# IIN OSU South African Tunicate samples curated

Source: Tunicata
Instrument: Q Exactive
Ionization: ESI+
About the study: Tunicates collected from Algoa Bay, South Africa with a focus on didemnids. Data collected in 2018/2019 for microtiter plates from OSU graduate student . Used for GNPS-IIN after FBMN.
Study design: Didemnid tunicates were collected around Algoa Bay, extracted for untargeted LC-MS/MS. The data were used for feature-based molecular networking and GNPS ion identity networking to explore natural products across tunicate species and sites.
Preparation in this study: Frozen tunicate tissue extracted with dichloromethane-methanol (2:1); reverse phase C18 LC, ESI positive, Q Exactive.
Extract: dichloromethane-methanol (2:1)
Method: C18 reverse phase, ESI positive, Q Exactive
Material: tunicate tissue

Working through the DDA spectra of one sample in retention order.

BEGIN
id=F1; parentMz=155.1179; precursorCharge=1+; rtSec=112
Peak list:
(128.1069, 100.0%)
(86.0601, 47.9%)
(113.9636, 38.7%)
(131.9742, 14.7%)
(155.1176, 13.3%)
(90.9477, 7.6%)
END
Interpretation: C8H15N2O+; most likely C8H14N2O as [M+H]+. No structure assigned. (p = 0.90).
Candidates for C8H14N2O [M+H]+, with the chance of each: 4-propan-2-ylmorpholine-3-carbonitrile, CC(C)N1CCOCC1C#N, p=0.14 | 2-methyl-2-morpholin-4-ylpropanenitrile, CC(C)(C#N)N1CCOCC1, p=0.03 | not listed, p=0.83
Peaks: 86.0601 C4H8NO+ loss of C4H7N | 128.1069 C7H14NO+ loss of HCN | 155.1176 C8H15N2O+ precursor

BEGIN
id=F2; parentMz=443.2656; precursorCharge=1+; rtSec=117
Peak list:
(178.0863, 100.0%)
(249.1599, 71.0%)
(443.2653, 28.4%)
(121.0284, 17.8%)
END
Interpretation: C24H35N4O4+; most likely C24H34N4O4 as [M+H]+. No structure assigned. Likely class: Benzene and substituted derivatives. (p = 1.00).
Candidates for C24H34N4O4 [M+H]+, with the chance of each: O=C(NCCCNCCCCNCCCNC(=O)c1ccccc1O)c1ccccc1O, p=0.23 | O=C(NCCCNCCCCNCCCNC(=O)c1ccc(O)cc1)c1ccc(O)cc1 (in silico), p=0.09 | not listed, p=0.68
Peaks: 121.0284 C7H5O2+ | 178.0863 C10H12NO2+ | 249.1599 C14H21N2O2+ | 443.2653 C24H35N4O4+ precursor

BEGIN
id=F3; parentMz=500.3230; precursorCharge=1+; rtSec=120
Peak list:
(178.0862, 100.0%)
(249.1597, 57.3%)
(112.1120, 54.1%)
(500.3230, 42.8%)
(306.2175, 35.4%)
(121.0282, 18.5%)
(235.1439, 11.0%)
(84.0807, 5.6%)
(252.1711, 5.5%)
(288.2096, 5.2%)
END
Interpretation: C27H42N5O4+; most likely C27H41N5O4 as [M+H]+. No structure assigned. Likely class: Benzene and substituted derivatives. (p = 0.99).
Candidates for C27H41N5O4 [M+H]+, with the chance of each: O=C(NCCCNCCCCNCCCNCCCNC(=O)c1ccc(O)cc1)c1ccc(O)cc1 (in silico), p=0.12 | not listed, p=0.88
Peaks: 84.0807 C5H10N+ | 112.1120 C7H14N+ | 121.0282 C7H5O2+ | 178.0862 C10H12NO2+ | 235.1439 C13H19N2O2+ | 249.1597 C14H21N2O2+ | 252.1711 C13H22N3O2+ | 306.2175 C17H28N3O2+ | 500.3230 C27H42N5O4+ precursor

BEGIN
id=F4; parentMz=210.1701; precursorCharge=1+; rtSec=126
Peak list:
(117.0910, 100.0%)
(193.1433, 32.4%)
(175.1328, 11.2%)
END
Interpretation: C9H24NO4+; most likely C9H20O4 as [M+NH4]+. No structure assigned. Likely class: Organooxygen compounds. (p = 0.99).
Candidates for C9H20O4 [M+NH4]+, with the chance of each: 1-[2-(2-hydroxypropoxy)propoxy]propan-2-ol, CC(O)COCC(C)OCC(C)O, p=0.12 | 3-[3-(3-hydroxypropoxy)propoxy]propan-1-ol, OCCCOCCCOCCCO, p=0.08 | not listed, p=0.80
Peaks: 117.0910 C6H13O2+ loss of C3H11NO2 | 175.1328 C9H19O3+ loss of H2O + NH3 | 193.1433 C9H21O4+ loss of NH3

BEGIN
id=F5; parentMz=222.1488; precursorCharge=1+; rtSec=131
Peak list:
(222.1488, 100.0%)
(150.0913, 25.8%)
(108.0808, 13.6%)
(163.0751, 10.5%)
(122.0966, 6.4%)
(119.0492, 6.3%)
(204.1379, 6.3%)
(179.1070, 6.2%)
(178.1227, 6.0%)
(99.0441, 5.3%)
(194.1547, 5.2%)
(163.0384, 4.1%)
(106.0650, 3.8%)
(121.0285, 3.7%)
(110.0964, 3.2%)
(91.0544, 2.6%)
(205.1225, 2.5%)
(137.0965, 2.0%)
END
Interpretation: The ion is C13H20NO2+. (p = 0.93).
Peaks: 91.0544 C7H7+ | 99.0441 C5H7O2+ | 106.0650 C7H8N+ | 108.0808 C7H10N+ | 110.0964 C7H12N+ | 119.0492 C8H7O+ | 121.0285 C7H5O2+ | 122.0966 C8H12N+ | 137.0965 C9H13O+ loss of C4H7NO | 150.0913 C9H12NO+ loss of C4H8O | 163.0751 C10H11O2+ loss of C3H9N | 178.1227 C11H16NO+ loss of C2H4O | 179.1070 C11H15O2+ loss of C2H5N | 194.1547 C12H20NO+ loss of CO | 204.1379 C13H18NO+ loss of H2O | 205.1225 C13H17O2+ loss of NH3 | 222.1488 C13H20NO2+ precursor

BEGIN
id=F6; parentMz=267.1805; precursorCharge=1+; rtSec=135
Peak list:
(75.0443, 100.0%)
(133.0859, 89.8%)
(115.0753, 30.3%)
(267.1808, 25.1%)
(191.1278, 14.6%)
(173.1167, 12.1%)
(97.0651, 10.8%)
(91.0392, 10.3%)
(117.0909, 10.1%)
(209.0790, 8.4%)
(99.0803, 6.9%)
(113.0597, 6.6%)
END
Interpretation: C12H27O6+; most likely C12H26O6 as [M+H]+. No structure assigned. (p = 0.99).
Candidates for C12H26O6 [M+H]+, with the chance of each: 1-[2,3-bis(2-hydroxypropoxy)propoxy]propan-2-ol, CC(O)COCC(COCC(C)O)OCC(C)O, p=0.17 | CC(O)COCC(O)COCC(C)OCC(C)O (in silico), p=0.07 | 3-[2,3-bis(3-hydroxypropoxy)propoxy]propan-1-ol, OCCCOCC(COCCCO)OCCCO, p=0.04 | 2-[2,3-bis(2-hydroxypropoxy)propoxy]propan-1-ol, CC(O)COCC(COC(C)CO)OCC(C)O, p=0.04 | not listed, p=0.68
Peaks: 75.0443 C3H7O2+ | 91.0392 C3H7O3+ | 97.0651 C6H9O+ | 99.0803 C6H11O+ | 113.0597 C6H9O2+ | 115.0753 C6H11O2+ | 117.0909 C6H13O2+ | 133.0859 C6H13O3+ | 173.1167 C9H17O3+ loss of C3H10O3 | 191.1278 C9H19O4+ loss of C3H8O2 | 267.1808 C12H27O6+ precursor

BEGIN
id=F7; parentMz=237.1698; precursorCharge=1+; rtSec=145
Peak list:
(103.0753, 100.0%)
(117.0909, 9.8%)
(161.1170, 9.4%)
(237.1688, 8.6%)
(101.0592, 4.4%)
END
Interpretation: C11H25O5+; most likely C11H24O5 as [M+H]+. No structure assigned. Likely class: Organooxygen compounds. (p = 0.98).
Candidates for C11H24O5 [M+H]+, with the chance of each: CC(O)COC(C)COC(C)COCCO, p=0.29 | CC(CO)OCC(C)OCC(C)OCCO (in silico), p=0.06 | not listed, p=0.65
Peaks: 101.0592 C5H9O2+ | 103.0753 C5H11O2+ | 117.0909 C6H13O2+ | 161.1170 C8H17O3+ loss of C3H8O2 | 237.1688 C11H25O5+ precursor

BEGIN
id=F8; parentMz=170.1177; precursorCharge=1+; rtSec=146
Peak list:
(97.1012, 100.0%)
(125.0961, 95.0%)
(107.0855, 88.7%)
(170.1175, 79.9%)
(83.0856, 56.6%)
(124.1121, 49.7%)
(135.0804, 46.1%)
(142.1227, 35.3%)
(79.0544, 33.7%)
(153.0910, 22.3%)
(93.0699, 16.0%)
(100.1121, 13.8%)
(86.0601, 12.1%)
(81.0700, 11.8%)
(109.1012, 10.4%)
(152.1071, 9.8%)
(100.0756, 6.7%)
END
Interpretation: The ion is C9H16NO2+. (p = 1.00).
Peaks: 79.0544 C6H7+ loss of C3H9NO2 | 81.0700 C6H9+ loss of C3H7NO2 | 83.0856 C6H11+ loss of C3H5NO2 | 86.0601 C4H8NO+ loss of C5H8O | 93.0699 C7H9+ loss of C2H7NO2 | 97.1012 C7H13+ loss of C2H3NO2 | 100.0756 C5H10NO+ loss of C4H6O | 100.1121 C6H14N+ loss of C3H2O2 | 107.0855 C8H11+ loss of CH5NO2 | 109.1012 C8H13+ loss of CH3NO2 | 124.1121 C8H14N+ loss of CH2O2 | 125.0961 C8H13O+ loss of CH3NO | 135.0804 C9H11O+ loss of H2O + NH3 | 142.1227 C8H16NO+ loss of CO | 152.1071 C9H14NO+ loss of H2O | 153.0910 C9H13O2+ loss of NH3 | 170.1175 C9H16NO2+ precursor

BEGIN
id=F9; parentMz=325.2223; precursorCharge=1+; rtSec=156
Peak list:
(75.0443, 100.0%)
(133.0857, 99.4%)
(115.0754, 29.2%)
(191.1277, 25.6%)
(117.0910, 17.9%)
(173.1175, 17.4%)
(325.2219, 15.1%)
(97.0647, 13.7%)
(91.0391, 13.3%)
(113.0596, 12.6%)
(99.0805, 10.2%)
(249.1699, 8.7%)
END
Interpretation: C15H33O7+; most likely C15H32O7 as [M+H]+. No structure assigned. (p = 0.97).
Candidates for C15H32O7 [M+H]+, with the chance of each: CC(O)COCC(COCC(C)OCC(C)O)OCC(C)O, p=0.12 | CC(O)COC(C)COCC(O)COC(C)COC(C)CO, p=0.05 | not listed, p=0.83
Peaks: 75.0443 C3H7O2+ | 91.0391 C3H7O3+ | 97.0647 C6H9O+ | 99.0805 C6H11O+ | 113.0596 C6H9O2+ | 115.0754 C6H11O2+ | 117.0910 C6H13O2+ | 133.0857 C6H13O3+ | 173.1175 C9H17O3+ | 191.1277 C9H19O4+ | 249.1699 C12H25O5+ loss of C3H8O2 | 325.2219 C15H33O7+ precursor

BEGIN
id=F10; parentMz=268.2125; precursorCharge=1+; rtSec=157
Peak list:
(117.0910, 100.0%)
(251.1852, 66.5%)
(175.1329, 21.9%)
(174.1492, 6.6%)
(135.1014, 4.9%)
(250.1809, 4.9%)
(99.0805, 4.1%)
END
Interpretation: C12H30NO5+; most likely C12H26O5 as [M+NH4]+. No structure assigned. Likely class: Organooxygen compounds. (p = 0.99).
Candidates for C12H26O5 [M+NH4]+, with the chance of each: 3-[3-[3-(3-hydroxypropoxy)propoxy]propoxy]propan-1-ol, OCCCOCCCOCCCOCCCO, p=0.22 | CC(O)COCC(C)OC(C)COCC(C)O, p=0.10 | CC(O)COC(C)COCC(C)OCC(C)O, p=0.03 | not listed, p=0.65
Peaks: 99.0805 C6H11O+ | 117.0910 C6H13O2+ | 135.1014 C6H15O3+ | 174.1492 C9H20NO2+ loss of C3H10O3 | 175.1329 C9H19O3+ loss of C3H11NO2 | 251.1852 C12H27O5+ loss of NH3

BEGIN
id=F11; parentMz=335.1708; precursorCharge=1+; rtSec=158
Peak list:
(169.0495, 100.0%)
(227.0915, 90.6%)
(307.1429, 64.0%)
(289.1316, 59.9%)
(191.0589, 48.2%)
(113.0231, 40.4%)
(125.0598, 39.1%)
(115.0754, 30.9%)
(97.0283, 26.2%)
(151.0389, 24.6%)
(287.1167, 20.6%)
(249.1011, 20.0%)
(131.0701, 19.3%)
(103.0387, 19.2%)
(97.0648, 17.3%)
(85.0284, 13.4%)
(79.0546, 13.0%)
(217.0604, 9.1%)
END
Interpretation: The ion is C15H27O8+. This ion alone may not settle the call. (p = 0.95).
Peaks: 79.0546 C6H7+ | 85.0284 C4H5O2+ | 97.0283 C5H5O2+ | 97.0648 C6H9O+ | 103.0387 C4H7O3+ | 113.0231 C5H5O3+ | 115.0754 C6H11O2+ | 125.0598 C7H9O2+ | 131.0701 C6H11O3+ | 151.0389 C8H7O3+ | 169.0495 C8H9O4+

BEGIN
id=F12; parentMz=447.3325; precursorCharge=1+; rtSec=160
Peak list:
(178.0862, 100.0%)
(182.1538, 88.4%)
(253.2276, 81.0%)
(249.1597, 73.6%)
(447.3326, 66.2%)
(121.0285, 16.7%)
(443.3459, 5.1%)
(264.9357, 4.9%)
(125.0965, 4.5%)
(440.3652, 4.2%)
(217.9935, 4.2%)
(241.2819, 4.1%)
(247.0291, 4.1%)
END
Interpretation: C25H43N4O3+; most likely C25H42N4O3 as [M+H]+. No structure assigned. Likely class: Benzene and substituted derivatives. (p = 0.98).
Candidates for C25H42N4O3 [M+H]+, with the chance of each: CCC=CCCCC(=O)NCCCNCCCCNCCCNC(=O)c1ccc(O)cc1 (in silico), p=0.12 | not listed, p=0.88
Peaks: 121.0285 C7H5O2+ | 125.0965 C8H13O+ | 178.0862 C10H12NO2+ | 182.1538 C11H20NO+ | 249.1597 C14H21N2O2+ | 253.2276 C15H29N2O+ | 447.3326 C25H43N4O3+ precursor

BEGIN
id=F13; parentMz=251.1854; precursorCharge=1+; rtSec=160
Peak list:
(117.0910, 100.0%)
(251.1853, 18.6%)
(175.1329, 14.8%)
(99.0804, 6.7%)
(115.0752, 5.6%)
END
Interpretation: The ion is C12H27O5+. Likely class: Organooxygen compounds. (p = 1.00).
Peaks: 99.0804 C6H11O+ | 115.0752 C6H11O2+ | 117.0910 C6H13O2+ | 175.1329 C9H19O3+ loss of C3H8O2 | 251.1853 C12H27O5+ precursor

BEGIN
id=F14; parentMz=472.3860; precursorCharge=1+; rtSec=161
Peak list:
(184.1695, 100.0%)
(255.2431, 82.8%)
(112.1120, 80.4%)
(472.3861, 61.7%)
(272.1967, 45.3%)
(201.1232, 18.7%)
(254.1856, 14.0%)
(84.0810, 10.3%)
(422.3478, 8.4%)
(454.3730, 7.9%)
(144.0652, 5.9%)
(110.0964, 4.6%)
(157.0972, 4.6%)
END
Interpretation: C24H50N5O4+; most likely C24H49N5O4 as [M+H]+. No structure assigned. (p = 0.96).
Peaks: 84.0810 C5H10N+ | 110.0964 C7H12N+ | 112.1120 C7H14N+ | 144.0652 C6H10NO3+ | 157.0972 C7H13N2O2+ | 184.1695 C11H22NO+ | 201.1232 C9H17N2O3+ | 254.1856 C13H24N3O2+ | 255.2431 C15H31N2O+ | 272.1967 C13H26N3O3+ | 422.3478 C23H44N5O2+ loss of CH6O2 | 454.3730 C24H48N5O3+ loss of H2O | 472.3861 C24H50N5O4+ precursor

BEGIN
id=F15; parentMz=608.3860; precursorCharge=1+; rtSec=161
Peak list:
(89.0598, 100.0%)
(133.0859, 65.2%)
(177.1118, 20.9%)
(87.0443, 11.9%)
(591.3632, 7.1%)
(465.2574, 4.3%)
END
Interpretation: Level 3: C26H54O14 | [M+NH4]+ | HO-PEG13-OH or isomer | OCCOCCOCCOCCOCCOCCOCCOCCOCCOCCOCCOCCOCCO.
Peaks: 87.0443 C4H7O2+ | 89.0598 C4H9O2+ | 133.0859 C6H13O3+ | 177.1118 C8H17O4+

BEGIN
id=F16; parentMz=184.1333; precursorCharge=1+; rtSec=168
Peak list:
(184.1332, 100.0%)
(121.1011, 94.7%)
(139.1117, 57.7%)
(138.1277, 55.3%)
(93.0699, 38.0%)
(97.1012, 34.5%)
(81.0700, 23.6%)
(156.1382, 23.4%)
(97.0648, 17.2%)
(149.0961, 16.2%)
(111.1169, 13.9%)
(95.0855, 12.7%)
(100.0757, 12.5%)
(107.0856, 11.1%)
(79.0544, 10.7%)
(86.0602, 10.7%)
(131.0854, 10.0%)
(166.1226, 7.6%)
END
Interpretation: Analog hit: Sebacic acid | O=C(O)CCCCCCCCC(=O)O | [M+H-H2O]+ | delta -0.9840 | +HN -O. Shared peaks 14, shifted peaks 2. That gives C10H18NO2+. Treat the relationship as a lead only.
Peaks: 79.0544 C6H7+ | 81.0700 C6H9+ | 93.0699 C7H9+ loss of C3H9NO2 | 95.0855 C7H11+ loss of C3H7NO2 | 97.0648 C6H9O+ loss of C4H9NO | 97.1012 C7H13+ loss of C3H5NO2 | 107.0856 C8H11+ loss of C2H7NO2 | 111.1169 C8H15+ loss of C2H3NO2 | 121.1011 C9H13+ loss of CH5NO2 | 131.0854 C10H11+ loss of 2 H2O + NH3 | 138.1277 C9H16N+ loss of CH2O2 | 139.1117 C9H15O+ loss of CH3NO | 149.0961 C10H13O+ loss of H2O + NH3 | 156.1382 C9H18NO+ loss of CO | 166.1226 C10H16NO+ loss of H2O | 184.1332 C10H18NO2+ precursor

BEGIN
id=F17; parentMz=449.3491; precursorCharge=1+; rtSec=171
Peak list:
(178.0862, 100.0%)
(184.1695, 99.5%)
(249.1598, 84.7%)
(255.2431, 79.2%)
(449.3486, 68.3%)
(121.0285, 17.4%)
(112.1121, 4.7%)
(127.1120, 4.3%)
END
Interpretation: C25H45N4O3+; most likely C25H44N4O3 as [M+H]+. No structure assigned. Likely class: Benzene and substituted derivatives. (p = 0.99).
Candidates for C25H44N4O3 [M+H]+, with the chance of each: CCCCCCCC(=O)NCCCNCCCCNCCCNC(=O)c1ccc(O)cc1 (in silico), p=0.23 | not listed, p=0.77
Peaks: 112.1121 C7H14N+ | 121.0285 C7H5O2+ | 127.1120 C8H15O+ | 178.0862 C10H12NO2+ | 184.1695 C11H22NO+ | 249.1598 C14H21N2O2+ | 255.2431 C15H31N2O+ | 449.3486 C25H45N4O3+ precursor

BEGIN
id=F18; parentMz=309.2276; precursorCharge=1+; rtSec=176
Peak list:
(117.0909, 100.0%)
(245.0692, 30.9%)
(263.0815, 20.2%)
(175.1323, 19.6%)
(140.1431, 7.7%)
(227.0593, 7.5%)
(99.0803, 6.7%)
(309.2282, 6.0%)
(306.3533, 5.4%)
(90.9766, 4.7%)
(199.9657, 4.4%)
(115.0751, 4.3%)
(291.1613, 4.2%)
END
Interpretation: C15H33O6+; most likely C15H32O6 as [M+H]+. No structure assigned. Likely class: Organooxygen compounds. (p = 0.96).
Candidates for C15H32O6 [M+H]+, with the chance of each: PPG (5), CC(O)COC(C)COC(C)COC(C)COC(C)CO, p=0.29 | OCCCOCCCOCCCOCCCOCCCO, p=0.06 | CC(O)COCC(C)OC(C)COCC(C)OC(C)CO, p=0.04 | not listed, p=0.61
Peaks: 99.0803 C6H11O+ | 115.0751 C6H11O2+ | 117.0909 C6H13O2+ | 175.1323 C9H19O3+ | 309.2282 C15H33O6+ precursor

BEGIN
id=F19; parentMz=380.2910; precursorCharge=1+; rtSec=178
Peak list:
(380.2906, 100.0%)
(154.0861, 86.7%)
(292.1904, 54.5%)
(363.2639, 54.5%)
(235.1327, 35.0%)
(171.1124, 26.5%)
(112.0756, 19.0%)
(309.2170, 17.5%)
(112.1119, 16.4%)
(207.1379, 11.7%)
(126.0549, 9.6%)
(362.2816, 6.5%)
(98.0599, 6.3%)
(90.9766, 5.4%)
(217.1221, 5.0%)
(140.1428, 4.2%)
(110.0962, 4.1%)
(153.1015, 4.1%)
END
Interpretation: C21H38N3O3+; most likely C21H37N3O3 as [M+H]+. No structure assigned. (p = 0.96).
Peaks: 98.0599 C5H8NO+ | 110.0962 C7H12N+ | 112.0756 C6H10NO+ | 112.1119 C7H14N+ | 126.0549 C6H8NO2+ | 140.1428 C9H18N+ | 153.1015 C8H13N2O+ | 154.0861 C8H12NO2+ | 171.1124 C8H15N2O2+ | 207.1379 C13H19O2+ | 235.1327 C14H19O3+ | 292.1904 C17H26NO3+ loss of C4H12N2 | 309.2170 C17H29N2O3+ loss of C4H9N | 362.2816 C21H36N3O2+ loss of H2O | 363.2639 C21H35N2O3+ loss of NH3 | 380.2906 C21H38N3O3+ precursor

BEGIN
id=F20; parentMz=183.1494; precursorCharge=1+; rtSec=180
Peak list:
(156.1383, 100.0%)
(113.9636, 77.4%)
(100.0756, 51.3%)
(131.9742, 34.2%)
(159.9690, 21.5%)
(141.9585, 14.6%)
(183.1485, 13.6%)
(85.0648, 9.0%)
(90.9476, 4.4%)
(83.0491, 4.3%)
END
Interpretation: C10H19N2O+; most likely C10H18N2O as [M+H]+. No structure assigned. (p = 0.93).
Peaks: 83.0491 C5H7O+ | 85.0648 C5H9O+ loss of C5H10N2 | 100.0756 C5H10NO+ loss of C5H9N | 156.1383 C9H18NO+ loss of HCN | 183.1485 C10H19N2O+ precursor

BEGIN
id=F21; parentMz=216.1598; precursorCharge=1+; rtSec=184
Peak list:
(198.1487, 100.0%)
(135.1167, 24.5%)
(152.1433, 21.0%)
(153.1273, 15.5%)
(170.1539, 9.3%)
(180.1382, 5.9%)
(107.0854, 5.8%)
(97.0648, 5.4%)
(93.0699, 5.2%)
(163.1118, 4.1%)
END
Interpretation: Level 3: related to the [M+H]+ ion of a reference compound, CCCC(C)CC(CN)CC(=O)O, with +CO (+27.9949 Da). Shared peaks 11, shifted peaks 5. Likely C11H21NO3, observed as [M+H]+. Treat the relationship as a lead only.
Peaks: 93.0699 C7H9+ | 97.0648 C6H9O+ | 107.0854 C8H11+ | 135.1167 C10H15+ loss of CH7NO3 | 152.1433 C10H18N+ loss of CH2O2 + H2O | 153.1273 C10H17O+ loss of CH5NO2 | 163.1118 C11H15O+ loss of 2 H2O + NH3 | 170.1539 C10H20NO+ loss of CH2O2 | 180.1382 C11H18NO+ loss of 2 H2O | 198.1487 C11H20NO2+ loss of H2O

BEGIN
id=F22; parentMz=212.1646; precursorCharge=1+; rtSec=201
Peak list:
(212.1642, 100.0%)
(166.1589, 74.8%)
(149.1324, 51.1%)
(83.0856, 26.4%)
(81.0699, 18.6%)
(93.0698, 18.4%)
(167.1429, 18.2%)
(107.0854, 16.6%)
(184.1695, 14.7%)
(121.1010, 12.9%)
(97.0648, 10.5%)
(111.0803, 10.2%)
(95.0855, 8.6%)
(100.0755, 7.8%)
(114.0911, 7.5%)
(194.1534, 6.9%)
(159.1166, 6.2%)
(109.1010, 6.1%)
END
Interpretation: The ion is C12H22NO2+. (p = 1.00).
Peaks: 81.0699 C6H9+ | 83.0856 C6H11+ | 93.0698 C7H9+ | 95.0855 C7H11+ | 97.0648 C6H9O+ | 100.0755 C5H10NO+ | 107.0854 C8H11+ | 109.1010 C8H13+ | 111.0803 C7H11O+ | 114.0911 C6H12NO+ loss of C6H10O | 121.1010 C9H13+ loss of C3H9NO2 | 149.1324 C11H17+ loss of CH5NO2 | 159.1166 C12H15+ loss of 2 H2O + NH3 | 166.1589 C11H20N+ loss of CH2O2 | 167.1429 C11H19O+ loss of CH3NO | 184.1695 C11H22NO+ loss of CO | 194.1534 C12H20NO+ loss of H2O | 212.1642 C12H22NO2+ precursor

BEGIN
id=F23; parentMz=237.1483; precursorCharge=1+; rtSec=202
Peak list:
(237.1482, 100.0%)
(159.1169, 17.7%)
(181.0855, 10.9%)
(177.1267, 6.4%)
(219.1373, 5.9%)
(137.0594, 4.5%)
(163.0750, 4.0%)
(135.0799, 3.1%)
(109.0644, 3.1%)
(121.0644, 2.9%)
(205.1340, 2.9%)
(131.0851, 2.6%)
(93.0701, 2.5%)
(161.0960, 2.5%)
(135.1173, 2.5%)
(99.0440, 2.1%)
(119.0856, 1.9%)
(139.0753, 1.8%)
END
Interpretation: The ion is C14H21O3+. (p = 1.00).
Peaks: 93.0701 C7H9+ | 99.0440 C5H7O2+ | 109.0644 C7H9O+ | 119.0856 C9H11+ | 121.0644 C8H9O+ | 131.0851 C10H11+ | 135.0799 C9H11O+ | 135.1173 C10H15+ | 137.0594 C8H9O2+ | 139.0753 C8H11O2+ loss of C6H10O | 159.1169 C12H15+ loss of C2H6O3 | 161.0960 C11H13O+ loss of C3H8O2 | 163.0750 C10H11O2+ loss of C4H10O | 177.1267 C12H17O+ loss of C2H4O2 | 181.0855 C10H13O3+ loss of C4H8 | 219.1373 C14H19O2+ loss of H2O | 237.1482 C14H21O3+ precursor

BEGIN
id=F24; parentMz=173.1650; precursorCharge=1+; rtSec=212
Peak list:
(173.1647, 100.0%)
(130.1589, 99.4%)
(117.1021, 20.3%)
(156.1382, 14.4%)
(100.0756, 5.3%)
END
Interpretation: C9H21N2O+; most likely C9H20N2O as [M+H]+. No structure assigned. Likely class: Organic carbonic acids and derivatives. (p = 0.99).
Candidates for C9H20N2O [M+H]+, with the chance of each: 1,1-dibutylurea, CCCCN(CCCC)C(N)=O, p=0.46 | not listed, p=0.54
Peaks: 100.0756 C5H10NO+ loss of C4H11N | 117.1021 C5H13N2O+ loss of C4H8 | 130.1589 C8H20N+ loss of HNCO | 156.1382 C9H18NO+ loss of NH3 | 173.1647 C9H21N2O+ precursor

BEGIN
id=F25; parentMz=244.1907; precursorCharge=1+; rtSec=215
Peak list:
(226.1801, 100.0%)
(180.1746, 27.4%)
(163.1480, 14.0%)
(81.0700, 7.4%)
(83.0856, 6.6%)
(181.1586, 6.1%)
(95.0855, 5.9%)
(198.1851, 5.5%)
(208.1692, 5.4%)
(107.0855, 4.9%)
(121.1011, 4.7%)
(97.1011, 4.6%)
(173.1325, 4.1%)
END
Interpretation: C13H26NO3+; most likely C13H25NO3 as [M+H]+. No structure assigned. Likely class: Fatty Acyls. (p = 0.99).
Candidates for C13H25NO3 [M+H]+, with the chance of each: 13-amino-13-oxotridecanoic acid, NC(=O)CCCCCCCCCCCC(=O)O (in silico), p=0.21 | not listed, p=0.79
Peaks: 81.0700 C6H9+ | 83.0856 C6H11+ | 95.0855 C7H11+ | 97.1011 C7H13+ | 107.0855 C8H11+ | 121.1011 C9H13+ | 163.1480 C12H19+ loss of CH7NO3 | 173.1325 C13H17+ loss of H9NO3 | 180.1746 C12H22N+ loss of CH2O2 + H2O | 181.1586 C12H21O+ loss of CH5NO2 | 198.1851 C12H24NO+ loss of CH2O2 | 208.1692 C13H22NO+ loss of 2 H2O | 226.1801 C13H24NO2+ loss of H2O

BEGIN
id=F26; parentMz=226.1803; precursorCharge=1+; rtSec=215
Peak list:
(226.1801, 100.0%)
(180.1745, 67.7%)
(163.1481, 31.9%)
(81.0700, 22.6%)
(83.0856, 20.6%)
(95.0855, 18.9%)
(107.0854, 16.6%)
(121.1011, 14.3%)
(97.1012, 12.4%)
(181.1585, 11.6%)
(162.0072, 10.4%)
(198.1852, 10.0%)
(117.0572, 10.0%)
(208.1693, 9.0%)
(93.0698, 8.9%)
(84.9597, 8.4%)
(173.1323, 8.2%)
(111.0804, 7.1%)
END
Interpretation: Level 3: related to the [M+H-H2O]+ ion of Brassylic acid, O=C(O)CCCCCCCCCCCC(=O)O, with +HN -O (-0.9840 Da). (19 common, 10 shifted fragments) That gives C13H24NO2+. The formula is firmer than the structure. Co-elutes with F25, which gives this ion as a fragment: possibly formed in the source.
Peaks: 81.0700 C6H9+ | 83.0856 C6H11+ | 93.0698 C7H9+ | 95.0855 C7H11+ | 97.1012 C7H13+ | 107.0854 C8H11+ | 111.0804 C7H11O+ | 121.1011 C9H13+ | 163.1481 C12H19+ loss of CH5NO2 | 173.1323 C13H17+ loss of 2 H2O + NH3 | 180.1745 C12H22N+ loss of CH2O2 | 181.1585 C12H21O+ loss of CH3NO | 208.1693 C13H22NO+ loss of H2O | 226.1801 C13H24NO2+ precursor

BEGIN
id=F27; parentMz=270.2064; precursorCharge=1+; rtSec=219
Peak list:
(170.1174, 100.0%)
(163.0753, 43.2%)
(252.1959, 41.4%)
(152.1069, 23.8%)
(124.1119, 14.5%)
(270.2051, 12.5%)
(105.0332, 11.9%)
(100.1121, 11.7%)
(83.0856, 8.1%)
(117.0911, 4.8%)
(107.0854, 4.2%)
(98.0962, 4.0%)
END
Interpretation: C15H28NO3+; most likely C15H27NO3 as [M+H]+. No structure assigned. (p = 0.95).
Peaks: 83.0856 C6H11+ | 98.0962 C6H12N+ | 100.1121 C6H14N+ | 105.0332 C7H5O+ | 107.0854 C8H11+ | 117.0911 C6H13O2+ | 124.1119 C8H14N+ | 152.1069 C9H14NO+ | 170.1174 C9H16NO2+ | 252.1959 C15H26NO2+ loss of H2O | 270.2051 C15H28NO3+ precursor

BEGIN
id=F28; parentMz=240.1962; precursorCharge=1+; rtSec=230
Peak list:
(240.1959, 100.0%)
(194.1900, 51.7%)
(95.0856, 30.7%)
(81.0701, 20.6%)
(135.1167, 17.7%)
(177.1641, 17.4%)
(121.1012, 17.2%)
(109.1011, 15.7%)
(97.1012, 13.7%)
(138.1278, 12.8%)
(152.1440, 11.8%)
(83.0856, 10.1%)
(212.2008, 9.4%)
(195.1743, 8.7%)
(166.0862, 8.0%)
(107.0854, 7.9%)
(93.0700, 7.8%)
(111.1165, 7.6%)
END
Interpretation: The ion is C14H26NO2+. (p = 1.00).
Peaks: 81.0701 C6H9+ | 83.0856 C6H11+ | 93.0700 C7H9+ | 95.0856 C7H11+ | 97.1012 C7H13+ | 107.0854 C8H11+ | 109.1011 C8H13+ | 111.1165 C8H15+ | 121.1012 C9H13+ | 135.1167 C10H15+ | 138.1278 C9H16N+ | 152.1440 C10H18N+ loss of C4H8O2 | 177.1641 C13H21+ loss of CH5NO2 | 194.1900 C13H24N+ loss of CH2O2 | 195.1743 C13H23O+ loss of CH3NO | 212.2008 C13H26NO+ loss of CO | 240.1959 C14H26NO2+ precursor

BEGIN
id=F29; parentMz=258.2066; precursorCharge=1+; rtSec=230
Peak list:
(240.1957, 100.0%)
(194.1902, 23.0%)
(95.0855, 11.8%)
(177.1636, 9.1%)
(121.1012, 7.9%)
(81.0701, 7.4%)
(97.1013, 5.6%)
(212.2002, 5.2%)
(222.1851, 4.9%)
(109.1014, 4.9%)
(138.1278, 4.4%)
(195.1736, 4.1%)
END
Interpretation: C14H28NO3+; most likely C14H27NO3 as [M+H]+. No structure assigned. Likely class: Fatty Acyls. (p = 1.00).
Candidates for C14H27NO3 [M+H]+, with the chance of each: 14-amino-14-oxotetradecanoic acid, NC(=O)CCCCCCCCCCCCC(=O)O (in silico), p=0.12 | 14-amino-7-oxotetradecanoic acid, NCCCCCCCC(=O)CCCCCC(=O)O, p=0.06 | not listed, p=0.82
Peaks: 81.0701 C6H9+ | 95.0855 C7H11+ | 97.1013 C7H13+ | 109.1014 C8H13+ | 121.1012 C9H13+ | 138.1278 C9H16N+ | 177.1636 C13H21+ loss of CH7NO3 | 194.1902 C13H24N+ loss of CH2O2 + H2O | 195.1736 C13H23O+ loss of CH5NO2 | 212.2002 C13H26NO+ loss of CH2O2 | 222.1851 C14H24NO+ loss of 2 H2O | 240.1957 C14H26NO2+ loss of H2O
